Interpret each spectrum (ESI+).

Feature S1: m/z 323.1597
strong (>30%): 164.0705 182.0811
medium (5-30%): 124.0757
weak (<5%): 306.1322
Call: Ion formula probably C16H23N2O5+. Elutes at 593 s.
Annotated peaks: 124.0757 C7H10NO+ | 164.0705 C9H10NO2+ | 182.0811 C9H12NO3+

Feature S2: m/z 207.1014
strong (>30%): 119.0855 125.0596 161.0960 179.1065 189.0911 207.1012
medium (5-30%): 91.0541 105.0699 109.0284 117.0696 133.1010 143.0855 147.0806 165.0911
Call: The ion is C12H15O3+. Elutes at 594 s.
Annotated peaks: 91.0541 C7H7+ | 105.0699 C8H9+ | 109.0284 C6H5O2+ | 117.0696 C9H9+ | 119.0855 C9H11+ | 125.0596 C7H9O2+ | 133.1010 C10H13+ | 143.0855 C11H11+ | 147.0806 C10H11O+ | 161.0960 C11H13O+ | 165.0911 C10H13O2+ | 179.1065 C11H15O2+ | 189.0911 C12H13O2+ | 207.1012 precursor

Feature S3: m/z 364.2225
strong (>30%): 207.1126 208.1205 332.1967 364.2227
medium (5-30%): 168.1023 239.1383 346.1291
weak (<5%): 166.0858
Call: C19H30N3O4+; most likely C19H29N3O4 as [M+H]+. No structure assigned. Elutes at 591 s.
Annotated peaks: 168.1023 C9H14NO2+ | 207.1126 C11H15N2O2+ | 208.1205 C11H16N2O2+• | 239.1383 C12H19N2O3+ | 332.1967 C18H26N3O3+ | 364.2227 precursor

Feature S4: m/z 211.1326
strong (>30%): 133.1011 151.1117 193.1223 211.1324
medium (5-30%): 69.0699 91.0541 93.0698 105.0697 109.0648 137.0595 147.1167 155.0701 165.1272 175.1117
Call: Putatively Jasmonic acid (C12H18O3, [M+H]+): C(C=CCC)C1C(=O)CCC1CC(=O)O. Elutes at 596 s.
Annotated peaks: 69.0699 C5H9+ from *CC=CCC | 91.0541 C7H7+ | 93.0698 C7H9+ | 105.0697 C8H9+ | 109.0648 C7H9O+ | 133.1011 C10H13+ | 137.0595 C8H9O2+ | 147.1167 C11H15+ | 151.1117 C10H15O+ from *C1CCC(=O)C1CC=CCC | 155.0701 C8H11O3+ from *CC1C(=O)CCC1CC(=O)O | 165.1272 C11H17O+ | 175.1117 C12H15O+ | 193.1223 C12H17O2+ | 211.1324 precursor

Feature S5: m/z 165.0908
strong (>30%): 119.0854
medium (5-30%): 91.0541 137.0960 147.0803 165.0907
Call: The ion is C10H13O2+. Elutes at 596 s.
Annotated peaks: 91.0541 C7H7+ | 119.0854 C9H11+ | 137.0960 C9H13O+ | 147.0803 C10H11O+ | 165.0907 precursor

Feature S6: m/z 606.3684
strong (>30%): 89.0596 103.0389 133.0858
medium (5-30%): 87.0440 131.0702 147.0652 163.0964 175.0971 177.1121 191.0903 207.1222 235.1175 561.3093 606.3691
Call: C26H56NO14+; most likely C26H52O14 as [M+NH4]+. No structure assigned. Elutes at 595 s.
Annotated peaks: 87.0440 C4H7O2+ | 89.0596 C4H9O2+ | 103.0389 C4H7O3+ | 131.0702 C6H11O3+ | 133.0858 C6H13O3+ | 147.0652 C6H11O4+ | 163.0964 C7H15O4+ | 175.0971 C8H15O4+ | 177.1121 C8H17O4+ | 191.0903 C8H15O5+ | 207.1222 C9H19O5+ | 235.1175 C10H19O6+ | 561.3093 C24H49O14+ | 606.3691 precursor
Structure candidates for C26H52O14 [M+NH4]+, most likely first: CCOC(=O)COCCOCCOCCOCCOCCOCCOCCOCCOCCOCCOCCO (in silico) (0.11) | COC(=O)CCOCCOCCOCCOCCOCCOCCOCCOCCOCCOCCOCCO (0.06) | not listed (0.83)

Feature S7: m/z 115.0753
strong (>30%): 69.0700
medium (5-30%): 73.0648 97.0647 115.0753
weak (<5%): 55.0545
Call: C6H11O2+; most likely C6H10O2 as [M+H]+. No structure assigned. Class: Lactones. Elutes at 593 s.
Annotated peaks: 69.0700 C5H9+ | 73.0648 C4H9O+ | 97.0647 C6H9O+ | 115.0753 precursor

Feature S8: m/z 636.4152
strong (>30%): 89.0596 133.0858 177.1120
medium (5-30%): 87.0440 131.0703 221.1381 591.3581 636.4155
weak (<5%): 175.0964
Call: C28H62NO14+; most likely C28H58O14 as [M+NH4]+. No structure assigned. Elutes at 595 s.
Annotated peaks: 87.0440 C4H7O2+ | 89.0596 C4H9O2+ | 131.0703 C6H11O3+ | 133.0858 C6H13O3+ | 177.1120 C8H17O4+ | 221.1381 C10H21O5+ | 591.3581 C26H55O14+ | 636.4155 precursor
Structure candidates for C28H58O14 [M+NH4]+, most likely first: CCOCCOCCOCCOCCOCCOCCOCCOCCOCCOCCOCCOCCOCCO (0.19) | OCCOCCOCCOCCOCCOCCOCCCCOCCOCCOCCOCCOCCOCCO (in silico) (0.13) | not listed (0.68)

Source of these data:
Organism: Homo sapiens
Extract: lyophilized
Method: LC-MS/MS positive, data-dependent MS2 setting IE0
Material: stool
Treatment: vegan diet
Data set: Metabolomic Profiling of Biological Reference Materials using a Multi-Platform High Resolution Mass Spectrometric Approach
